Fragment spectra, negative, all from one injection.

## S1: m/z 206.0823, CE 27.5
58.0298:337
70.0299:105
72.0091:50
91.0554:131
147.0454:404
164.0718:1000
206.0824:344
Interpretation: [M-H]-, C11H13NO3, CC(=O)NC(Cc1ccccc1)C(=O)O, N-acetylphenylalanine [level 2]. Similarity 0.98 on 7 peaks.
Annotated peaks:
m/z 206.0824 C11H12NO3- precursor
m/z 164.0718 C9H10NO2- (loss of C2H2O)
m/z 147.0454 C9H7O2- (loss of C2H5NO)
m/z 91.0554 C7H7- (loss of C4H5NO3)
m/z 72.0091 C2H2NO2- (loss of C9H10O)
m/z 70.0299 C3H4NO- (loss of C8H8O2)
m/z 58.0298 C2H4NO- (loss of C9H8O2)

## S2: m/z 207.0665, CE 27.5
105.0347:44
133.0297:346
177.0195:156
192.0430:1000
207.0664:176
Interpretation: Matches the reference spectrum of Methyl ferulate. Formula C11H12O4, ion [M-H]-, structure COC(=O)C=Cc1ccc(O)c(OC)c1.
Annotated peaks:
m/z 207.0664 C11H11O4- precursor
m/z 192.0430 C10H8O4-•
m/z 177.0195 C9H5O4- (loss of C2H6)
m/z 133.0297 C8H5O2- (loss of C3H6O2)
m/z 105.0347 C7H5O- (loss of C4H6O3)

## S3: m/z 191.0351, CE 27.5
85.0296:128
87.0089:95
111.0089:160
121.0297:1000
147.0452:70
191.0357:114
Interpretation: C10H7O4-; most likely C10H8O4 as [M-H]-. No structure assigned.
Annotated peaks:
m/z 191.0357 C10H7O4- precursor
m/z 147.0452 C9H7O2- (loss of CO2)
m/z 121.0297 C7H5O2- (loss of C3H2O2)
m/z 111.0089 C5H3O3- (loss of C5H4O)
m/z 87.0089 C3H3O3- (loss of C7H4O)

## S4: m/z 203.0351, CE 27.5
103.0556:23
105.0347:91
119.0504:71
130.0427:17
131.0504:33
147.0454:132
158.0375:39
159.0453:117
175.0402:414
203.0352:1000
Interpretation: C11H7O4-; most likely C11H8O4 as [M-H]-. No structure assigned.
Chance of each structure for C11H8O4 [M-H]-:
8% Pyrogallin, O=c1c(O)cccc2ccc(O)c(O)c12
4% O=Cc1ccc2ccc(O)c(O)c2c1O
88% other
Annotated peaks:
m/z 203.0352 C11H7O4- precursor
m/z 175.0402 C10H7O3- (loss of CO)
m/z 159.0453 C10H7O2- (loss of CO2)
m/z 147.0454 C9H7O2- (loss of C2O2)
m/z 131.0504 C9H7O- (loss of C2O3)
m/z 119.0504 C8H7O- (loss of C3O3)
m/z 105.0347 C7H5O- (loss of C4H2O3)
m/z 103.0556 C8H7- (loss of C3O4)

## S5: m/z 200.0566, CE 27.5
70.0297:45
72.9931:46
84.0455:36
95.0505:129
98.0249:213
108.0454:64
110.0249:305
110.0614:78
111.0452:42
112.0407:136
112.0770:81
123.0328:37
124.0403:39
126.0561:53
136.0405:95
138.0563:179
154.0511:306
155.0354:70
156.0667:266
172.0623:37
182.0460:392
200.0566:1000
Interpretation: Composition C8H10NO5-; not identified further.
Annotated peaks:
m/z 200.0566 C8H10NO5- precursor
m/z 182.0460 C8H8NO4- (loss of H2O)
m/z 172.0623 C7H10NO4- (loss of CO)
m/z 156.0667 C7H10NO3- (loss of CO2)
m/z 155.0354 C7H7O4- (loss of CH3NO)
m/z 154.0511 C7H8NO3- (loss of CH2O2)
m/z 138.0563 C7H8NO2- (loss of CH2O3)
m/z 136.0405 C7H6NO2- (loss of CH2O2 + H2O)
m/z 126.0561 C6H8NO2- (loss of C2H2O3)
m/z 124.0403 C6H6NO2- (loss of C2H4O3)
m/z 112.0770 C6H10NO- (loss of C2O4)
m/z 112.0407 C5H6NO2- (loss of C3H4O3)
m/z 111.0452 C6H7O2- (loss of C2H3NO3)
m/z 110.0614 C6H8NO- (loss of C2H2O4)
m/z 110.0249 C5H4NO2- (loss of C3H6O3)
m/z 108.0454 C6H6NO- (loss of C2H4O4)
m/z 98.0249 C4H4NO2- (loss of C4H6O3)
m/z 95.0505 C6H7O- (loss of C2H3NO4)
m/z 84.0455 C4H6NO- (loss of C4H4O4)
m/z 72.9931 C2HO3- (loss of C6H9NO2)
m/z 70.0297 C3H4NO- (loss of C5H6O4)

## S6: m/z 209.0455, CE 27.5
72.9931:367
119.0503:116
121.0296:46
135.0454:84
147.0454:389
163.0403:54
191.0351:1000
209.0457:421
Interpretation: Composition C10H9O5-; not identified further.
Annotated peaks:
m/z 209.0457 C10H9O5- precursor
m/z 191.0351 C10H7O4- (loss of H2O)
m/z 163.0403 C9H7O3- (loss of CH2O2)
m/z 147.0454 C9H7O2- (loss of CH2O3)
m/z 135.0454 C8H7O2- (loss of C2H2O3)
m/z 121.0296 C7H5O2- (loss of C3H4O3)
m/z 119.0503 C8H7O- (loss of C2H2O4)
m/z 72.9931 C2HO3- (loss of C8H8O2)

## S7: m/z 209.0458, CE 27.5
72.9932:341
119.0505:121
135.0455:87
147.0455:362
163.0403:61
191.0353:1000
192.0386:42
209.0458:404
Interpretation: Composition C10H9O5-; not identified further.
Annotated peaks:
m/z 209.0458 C10H9O5- precursor
m/z 191.0353 C10H7O4- (loss of H2O)
m/z 163.0403 C9H7O3- (loss of CH2O2)
m/z 147.0455 C9H7O2- (loss of CH2O3)
m/z 135.0455 C8H7O2- (loss of C2H2O3)
m/z 119.0505 C8H7O- (loss of C2H2O4)
m/z 72.9932 C2HO3- (loss of C8H8O2)

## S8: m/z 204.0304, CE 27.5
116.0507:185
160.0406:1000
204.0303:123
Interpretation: C10H6NO4-; most likely C10H7NO4 as [M-H]-. No structure assigned.
Annotated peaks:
m/z 204.0303 C10H6NO4- precursor
m/z 160.0406 C9H6NO2- (loss of CO2)
m/z 116.0507 C8H6N- (loss of C2O4)

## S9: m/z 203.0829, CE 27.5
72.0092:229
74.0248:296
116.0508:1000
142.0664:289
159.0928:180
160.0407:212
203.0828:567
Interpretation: Level 2: Tryptophan | C11H12N2O2 | [M-H]- | NC(Cc1c[nH]c2ccccc12)C(=O)O. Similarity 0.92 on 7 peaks.
Annotated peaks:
m/z 203.0828 C11H11N2O2- precursor
m/z 159.0928 C10H11N2- (loss of CO2)
m/z 142.0664 C10H8N- (loss of CH3NO2)
m/z 116.0508 C8H6N- (loss of C3H5NO2)
m/z 74.0248 C2H4NO2- glycinate
m/z 72.0092 C2H2NO2- (loss of C9H9N)

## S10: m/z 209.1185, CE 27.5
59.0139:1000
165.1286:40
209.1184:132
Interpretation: C12H18O3, seen as [M-H]-. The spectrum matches Jasmonic acid, CCC=CCC1C(=O)CCC1CC(=O)O (MSI level 2).
Annotated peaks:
m/z 209.1184 C12H17O3- precursor
m/z 165.1286 C11H17O- (loss of CO2)
m/z 59.0139 C2H3O2- acetate or sugar cross-ring ion

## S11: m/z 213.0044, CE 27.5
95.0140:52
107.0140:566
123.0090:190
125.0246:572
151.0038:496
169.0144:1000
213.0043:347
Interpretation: C8H5O7-; most likely C8H6O7 as [M-H]-. No structure assigned.
Annotated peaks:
m/z 213.0043 C8H5O7- precursor
m/z 169.0144 C7H5O5- (loss of CO2)
m/z 125.0246 C6H5O3- (loss of C2O4)
m/z 95.0140 C5H3O2- (loss of C3H2O5)

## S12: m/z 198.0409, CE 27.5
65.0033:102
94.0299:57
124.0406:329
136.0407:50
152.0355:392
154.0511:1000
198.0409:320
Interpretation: Composition C8H8NO5-; not identified further.
Annotated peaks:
m/z 198.0409 C8H8NO5- precursor
m/z 154.0511 C7H8NO3- (loss of CO2)
m/z 152.0355 C7H6NO3- (loss of CH2O2)
m/z 136.0407 C7H6NO2- (loss of CH2O3)
m/z 124.0406 C6H6NO2- (loss of C2H2O3)
m/z 94.0299 C5H4NO- (loss of C3H4O4)
m/z 65.0033 C4HO- (loss of C4H7NO4)

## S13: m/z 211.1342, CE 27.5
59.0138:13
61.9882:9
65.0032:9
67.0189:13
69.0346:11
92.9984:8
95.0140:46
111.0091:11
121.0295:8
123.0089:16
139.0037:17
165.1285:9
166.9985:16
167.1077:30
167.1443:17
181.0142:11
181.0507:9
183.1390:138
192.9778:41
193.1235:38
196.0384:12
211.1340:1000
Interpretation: Composition C12H19O3-; not identified further.
Annotated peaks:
m/z 211.1340 C12H19O3- precursor
m/z 193.1235 C12H17O2- (loss of H2O)
m/z 183.1390 C11H19O2- (loss of CO)
m/z 167.1443 C11H19O- (loss of CO2)
m/z 167.1077 C10H15O2- (loss of C2H4O)
m/z 165.1285 C11H17O- (loss of CH2O2)
m/z 111.0091 C5H3O3- (loss of C7H16)
m/z 95.0140 C5H3O2- (loss of C7H16O)
m/z 69.0346 C4H5O- (loss of C8H14O2)
m/z 67.0189 C4H3O- (loss of C8H16O2)
m/z 65.0032 C4HO- (loss of C8H18O2)
m/z 59.0138 C2H3O2- (loss of C10H16O)

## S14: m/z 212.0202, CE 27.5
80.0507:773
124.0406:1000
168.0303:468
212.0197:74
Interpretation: C8H6NO6-; most likely C8H7NO6 as [M-H]-. No structure assigned.
Chance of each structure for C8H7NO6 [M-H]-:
14% O=C(O)Cc1[nH]c(=O)cc(O)c1C(=O)O
4% 5-(carboxymethyl)-1H-pyrrole-2,4-dicarboxylic acid, O=C(O)Cc1[nH]c(C(=O)O)cc1C(=O)O
3% 5-methyl-1H-pyrrole-2,3,4-tricarboxylic acid, Cc1[nH]c(C(=O)O)c(C(=O)O)c1C(=O)O
79% other
Annotated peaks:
m/z 212.0197 C8H6NO6- precursor
m/z 168.0303 C7H6NO4- (loss of CO2)
m/z 124.0406 C6H6NO2- (loss of C2O4)
m/z 80.0507 C5H6N- (loss of C3O6)

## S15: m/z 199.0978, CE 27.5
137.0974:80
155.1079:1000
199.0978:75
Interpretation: C10H15O4-; most likely C10H16O4 as [M-H]-. No structure assigned.
Chance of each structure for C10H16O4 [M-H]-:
11% 2,7-dimethyloct-4-enedioic acid, CC(CC=CCC(C)C(=O)O)C(=O)O
7% 2,6R-Dimethyl-2E-octen-1,8-dioic acid, CC(=CCCC(C)CC(=O)O)C(=O)O
82% other
Annotated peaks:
m/z 199.0978 C10H15O4- precursor
m/z 155.1079 C9H15O2- (loss of CO2)
m/z 137.0974 C9H13O- (loss of CH2O3)

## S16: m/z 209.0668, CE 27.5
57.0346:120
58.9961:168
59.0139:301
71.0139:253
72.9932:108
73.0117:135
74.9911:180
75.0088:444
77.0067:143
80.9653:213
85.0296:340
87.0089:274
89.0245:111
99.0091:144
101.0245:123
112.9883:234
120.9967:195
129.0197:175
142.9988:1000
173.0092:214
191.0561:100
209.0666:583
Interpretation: C7H13O7-; most likely C7H14O7 as [M-H]-. No structure assigned.
Annotated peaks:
m/z 209.0666 C7H13O7- precursor
m/z 191.0561 C7H11O6- (loss of H2O)
m/z 142.9988 C5H3O5- (loss of C2H10O2)
m/z 129.0197 C5H5O4- (loss of C2H8O3)
m/z 112.9883 C4HO4- (loss of C3H12O3)
m/z 101.0245 C4H5O3- (loss of C3H8O4)
m/z 99.0091 C4H3O3- (loss of C3H10O4)
m/z 89.0245 C3H5O3- (loss of C4H8O4)
m/z 87.0089 C3H3O3- (loss of C4H10O4)
m/z 85.0296 C4H5O2- (loss of C3H8O5)
m/z 75.0088 C2H3O3- (loss of C5H10O4)
m/z 72.9932 C2HO3- (loss of C5H12O4)
m/z 71.0139 C3H3O2- (loss of C4H10O5)
m/z 59.0139 C2H3O2- (loss of C5H10O5)
m/z 57.0346 C3H5O- (loss of C4H8O6)

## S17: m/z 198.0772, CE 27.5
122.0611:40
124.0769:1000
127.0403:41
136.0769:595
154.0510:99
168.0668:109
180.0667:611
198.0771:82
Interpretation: C9H12NO4-; most likely C9H13NO4 as [M-H]-. No structure assigned.
Annotated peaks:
m/z 198.0771 C9H12NO4- precursor
m/z 180.0667 C9H10NO3- (loss of H2O)
m/z 168.0668 C8H10NO3- (loss of CH2O)
m/z 154.0510 C7H8NO3- (loss of C2H4O)
m/z 136.0769 C8H10NO- (loss of CH2O3)
m/z 127.0403 C6H7O3- (loss of C3H5NO)
m/z 124.0769 C7H10NO- (loss of C2H2O3)
m/z 122.0611 C7H8NO- (loss of C2H4O3)

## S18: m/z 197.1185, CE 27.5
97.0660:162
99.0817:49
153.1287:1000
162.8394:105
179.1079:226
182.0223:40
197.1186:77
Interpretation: Composition C11H17O3-; not identified further.
Annotated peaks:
m/z 197.1186 C11H17O3- precursor
m/z 179.1079 C11H15O2- (loss of H2O)
m/z 153.1287 C10H17O- (loss of CO2)
m/z 99.0817 C6H11O- (loss of C5H6O2)
m/z 97.0660 C6H9O- (loss of C5H8O2)

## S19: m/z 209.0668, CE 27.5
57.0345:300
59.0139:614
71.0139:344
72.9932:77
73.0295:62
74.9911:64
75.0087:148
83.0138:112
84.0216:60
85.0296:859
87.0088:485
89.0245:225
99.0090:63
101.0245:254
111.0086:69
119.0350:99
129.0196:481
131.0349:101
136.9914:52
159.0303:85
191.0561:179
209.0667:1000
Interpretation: C7H13O7-; most likely C7H14O7 as [M-H]-. No structure assigned.
Chance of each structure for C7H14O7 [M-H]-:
12% 2,4,5,6-tetrahydroxy-3-methoxyhexanoic acid, COC(C(O)C(=O)O)C(O)C(O)CO (in silico)
3% COC(CO)C(O)C(O)C(O)C(=O)O (in silico)
85% other
Annotated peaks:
m/z 209.0667 C7H13O7- precursor
m/z 191.0561 C7H11O6- (loss of H2O)
m/z 159.0303 C6H7O5- (loss of CH6O2)
m/z 131.0349 C5H7O4- (loss of C2H6O3)
m/z 129.0196 C5H5O4- (loss of C2H8O3)
m/z 119.0350 C4H7O4- (loss of C3H6O3)
m/z 111.0086 C5H3O3- (loss of C2H10O4)
m/z 101.0245 C4H5O3- (loss of C3H8O4)
m/z 99.0090 C4H3O3- (loss of C3H10O4)
m/z 89.0245 C3H5O3- (loss of C4H8O4)
m/z 87.0088 C3H3O3- (loss of C4H10O4)
m/z 85.0296 C4H5O2- (loss of C3H8O5)
m/z 83.0138 C4H3O2- (loss of C3H10O5)
m/z 75.0087 C2H3O3- (loss of C5H10O4)
m/z 73.0295 C3H5O2- (loss of C4H8O5)
m/z 72.9932 C2HO3- (loss of C5H12O4)
m/z 71.0139 C3H3O2- (loss of C4H10O5)
m/z 59.0139 C2H3O2- (loss of C5H10O5)
m/z 57.0345 C3H5O- (loss of C4H8O6)

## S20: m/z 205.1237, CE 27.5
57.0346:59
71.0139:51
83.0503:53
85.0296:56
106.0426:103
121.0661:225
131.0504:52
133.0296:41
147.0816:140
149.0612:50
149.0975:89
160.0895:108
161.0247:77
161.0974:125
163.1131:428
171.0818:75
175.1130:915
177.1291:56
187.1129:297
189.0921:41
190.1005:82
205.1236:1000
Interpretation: Composition C13H17O2-; not identified further.
Annotated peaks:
m/z 205.1236 C13H17O2- precursor
m/z 189.0921 C12H13O2- (loss of CH4)
m/z 187.1129 C13H15O- (loss of H2O)
m/z 177.1291 C12H17O- (loss of CO)
m/z 175.1130 C12H15O- (loss of CH2O)
m/z 171.0818 C12H11O- (loss of CH6O)
m/z 163.1131 C11H15O- (loss of C2H2O)
m/z 161.0974 C11H13O- (loss of C2H4O)
m/z 160.0895 C11H12O-•
m/z 149.0975 C10H13O- (loss of C3H4O)
m/z 149.0612 C9H9O2- (loss of C4H8)
m/z 147.0816 C10H11O- (loss of C3H6O)
m/z 133.0296 C8H5O2- (loss of C5H12)
m/z 131.0504 C9H7O- (loss of C4H10O)
m/z 121.0661 C8H9O- (loss of C5H8O)
m/z 106.0426 C7H6O-•
m/z 85.0296 C4H5O2- (loss of C9H12)
m/z 83.0503 C5H7O- (loss of C8H10O)
m/z 71.0139 C3H3O2- (loss of C10H14)
m/z 57.0346 C3H5O- (loss of C10H12O)

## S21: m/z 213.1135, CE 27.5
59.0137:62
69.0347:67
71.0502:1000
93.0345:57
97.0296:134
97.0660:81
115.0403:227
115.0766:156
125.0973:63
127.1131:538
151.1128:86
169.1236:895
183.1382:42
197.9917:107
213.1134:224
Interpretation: Composition C11H17O4-; not identified further.
Annotated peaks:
m/z 213.1134 C11H17O4- precursor
m/z 169.1236 C10H17O2- (loss of CO2)
m/z 151.1128 C10H15O- (loss of CH2O3)
m/z 127.1131 C8H15O- (loss of C3H2O3)
m/z 125.0973 C8H13O- (loss of C3H4O3)
m/z 115.0766 C6H11O2- (loss of C5H6O2)
m/z 115.0403 C5H7O3- (loss of C6H10O)
m/z 97.0660 C6H9O- (loss of C5H8O3)
m/z 97.0296 C5H5O2- (loss of C6H12O2)
m/z 93.0345 C6H5O- (loss of C5H12O3)
m/z 71.0502 C4H7O- (loss of C7H10O3)
m/z 69.0347 C4H5O- (loss of C7H12O3)
m/z 59.0137 C2H3O2- (loss of C9H14O2)

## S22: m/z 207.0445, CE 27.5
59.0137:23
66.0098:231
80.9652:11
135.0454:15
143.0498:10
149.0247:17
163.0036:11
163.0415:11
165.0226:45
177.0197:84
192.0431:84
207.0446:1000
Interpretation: Unknown.

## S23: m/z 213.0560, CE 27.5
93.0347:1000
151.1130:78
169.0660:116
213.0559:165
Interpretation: C13H9O3-; most likely C13H10O3 as [M-H]-. No structure assigned.
Chance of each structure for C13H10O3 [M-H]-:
30% Phenyl salicylate, O=C(Oc1ccccc1)c1ccccc1O
10% 3-Phenoxybenzoic acid, O=C(O)c1cccc(Oc2ccccc2)c1
6% Diphenyl carbonate, O=C(Oc1ccccc1)Oc1ccccc1
4% 4-phenoxybenzoic acid, O=C(O)c1ccc(Oc2ccccc2)cc1
50% other
Annotated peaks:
m/z 213.0559 C13H9O3- precursor
m/z 169.0660 C12H9O- (loss of CO2)
m/z 93.0347 C6H5O- (loss of C7H4O2)

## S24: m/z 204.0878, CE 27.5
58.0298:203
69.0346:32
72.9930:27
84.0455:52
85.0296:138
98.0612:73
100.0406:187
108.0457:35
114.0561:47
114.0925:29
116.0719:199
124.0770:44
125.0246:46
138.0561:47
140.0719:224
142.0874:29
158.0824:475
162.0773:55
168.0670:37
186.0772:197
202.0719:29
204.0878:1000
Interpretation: Ion formula probably C8H14NO5-.
Annotated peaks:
m/z 204.0878 C8H14NO5- precursor
m/z 186.0772 C8H12NO4- (loss of H2O)
m/z 168.0670 C8H10NO3- (loss of 2 H2O)
m/z 162.0773 C6H12NO4- (loss of C2H2O)
m/z 158.0824 C7H12NO3- (loss of CH2O2)
m/z 142.0874 C7H12NO2- (loss of CH2O3)
m/z 140.0719 C7H10NO2- (loss of CH2O2 + H2O)
m/z 138.0561 C7H8NO2- (loss of CH6O3)
m/z 125.0246 C6H5O3- (loss of C2H9NO2)
m/z 124.0770 C7H10NO- (loss of CH4O4)
m/z 116.0719 C5H10NO2- (loss of C3H4O3)
m/z 114.0925 C6H12NO- (loss of C2H2O4)
m/z 114.0561 C5H8NO2- (loss of C3H6O3)
m/z 108.0457 C6H6NO- (loss of C2H8O4)
m/z 100.0406 C4H6NO2- (loss of C4H8O3)
m/z 98.0612 C5H8NO- (loss of C3H6O4)
m/z 85.0296 C4H5O2- (loss of C4H9NO3)
m/z 84.0455 C4H6NO- (loss of C4H8O4)
m/z 72.9930 C2HO3- (loss of C6H13NO2)
m/z 69.0346 C4H5O- (loss of C4H9NO4)
m/z 58.0298 C2H4NO- (loss of C6H10O4)

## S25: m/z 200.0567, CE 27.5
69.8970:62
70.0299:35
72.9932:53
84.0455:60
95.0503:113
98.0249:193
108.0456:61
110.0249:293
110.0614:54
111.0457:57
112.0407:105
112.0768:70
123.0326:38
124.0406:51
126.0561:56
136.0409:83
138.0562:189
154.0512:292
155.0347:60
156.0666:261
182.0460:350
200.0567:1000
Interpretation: Composition C8H10NO5-; not identified further.
Annotated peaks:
m/z 200.0567 C8H10NO5- precursor
m/z 182.0460 C8H8NO4- (loss of H2O)
m/z 156.0666 C7H10NO3- (loss of CO2)
m/z 155.0347 C7H7O4- (loss of CH3NO)
m/z 154.0512 C7H8NO3- (loss of CH2O2)
m/z 138.0562 C7H8NO2- (loss of CH2O3)
m/z 136.0409 C7H6NO2- (loss of CH2O2 + H2O)
m/z 126.0561 C6H8NO2- (loss of C2H2O3)
m/z 124.0406 C6H6NO2- (loss of C2H4O3)
m/z 123.0326 C6H5NO2-•
m/z 112.0768 C6H10NO- (loss of C2O4)
m/z 112.0407 C5H6NO2- (loss of C3H4O3)
m/z 111.0457 C6H7O2- (loss of C2H3NO3)
m/z 110.0614 C6H8NO- (loss of C2H2O4)
m/z 110.0249 C5H4NO2- (loss of C3H6O3)
m/z 108.0456 C6H6NO- (loss of C2H4O4)
m/z 98.0249 C4H4NO2- (loss of C4H6O3)
m/z 95.0503 C6H7O- (loss of C2H3NO4)
m/z 84.0455 C4H6NO- (loss of C4H4O4)
m/z 72.9932 C2HO3- (loss of C6H9NO2)
m/z 70.0299 C3H4NO- (loss of C5H6O4)

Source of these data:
Species named by the depositors: Punica granatum
Mass spectrometer: Q Exactive
Title: Reference metabolome of Punica granatum, several tissues, redundant spectra removed
